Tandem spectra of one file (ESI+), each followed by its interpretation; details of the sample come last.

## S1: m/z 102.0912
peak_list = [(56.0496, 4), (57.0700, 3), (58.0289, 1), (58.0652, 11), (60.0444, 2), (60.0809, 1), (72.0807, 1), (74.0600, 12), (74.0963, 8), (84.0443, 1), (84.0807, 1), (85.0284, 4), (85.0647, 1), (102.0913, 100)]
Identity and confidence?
The ion is C5H12NO+. It comes off at 2.0 min.
Assigned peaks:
  102.0913 precursor
  85.0647 C5H9O+ loss of NH3
  84.0807 C5H10N+ loss of H2O
  74.0963 C4H12N+ loss of CO
  74.0600 C3H8NO+ loss of C2H4
  72.0807 C4H10N+ loss of CH2O
  60.0809 C3H10N+ loss of C2H2O
  60.0444 C2H6NO+ loss of C3H6
  58.0652 C3H8N+ loss of C2H4O
  58.0289 C2H4NO+ loss of C3H8
  57.0700 C4H9+ loss of CH3NO
  56.0496 C3H6N+ loss of C2H6O

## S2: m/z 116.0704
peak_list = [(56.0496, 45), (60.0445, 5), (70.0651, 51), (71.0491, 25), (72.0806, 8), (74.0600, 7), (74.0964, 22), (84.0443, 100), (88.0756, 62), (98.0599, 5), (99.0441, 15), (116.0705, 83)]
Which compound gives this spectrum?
The ion is C5H10NO2+. It comes off at 2.0 min.
Assigned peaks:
  116.0705 precursor
  99.0441 C5H7O2+ loss of NH3
  98.0599 C5H8NO+ loss of H2O
  88.0756 C4H10NO+ loss of CO
  84.0443 C4H6NO+ loss of CH4O
  74.0600 C3H8NO+ loss of C2H2O
  72.0806 C4H10N+ loss of CO2
  71.0491 C4H7O+ loss of CH3NO
  70.0651 C4H8N+ loss of CH2O2
  60.0445 C2H6NO+ loss of C3H4O
  56.0496 C3H6N+ loss of C2H4O2

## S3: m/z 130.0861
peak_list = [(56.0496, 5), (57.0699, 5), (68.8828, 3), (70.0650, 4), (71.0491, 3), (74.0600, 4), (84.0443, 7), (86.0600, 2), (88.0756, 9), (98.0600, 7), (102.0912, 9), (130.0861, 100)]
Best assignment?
The ion is C6H12NO2+. It comes off at 2.0 min.
Assigned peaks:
  130.0861 precursor
  102.0912 C5H12NO+ loss of CO
  98.0600 C5H8NO+ loss of CH4O
  88.0756 C4H10NO+ loss of C2H2O
  86.0600 C4H8NO+ loss of C2H4O
  84.0443 C4H6NO+ loss of C2H6O
  74.0600 C3H8NO+ loss of C3H4O
  71.0491 C4H7O+ loss of C2H5NO
  70.0650 C4H8N+ loss of C2H4O2
  57.0699 C4H9+ loss of C2H3NO2
  56.0496 C3H6N+ loss of C3H6O2

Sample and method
MS platform: Q Exactive HF
Sample: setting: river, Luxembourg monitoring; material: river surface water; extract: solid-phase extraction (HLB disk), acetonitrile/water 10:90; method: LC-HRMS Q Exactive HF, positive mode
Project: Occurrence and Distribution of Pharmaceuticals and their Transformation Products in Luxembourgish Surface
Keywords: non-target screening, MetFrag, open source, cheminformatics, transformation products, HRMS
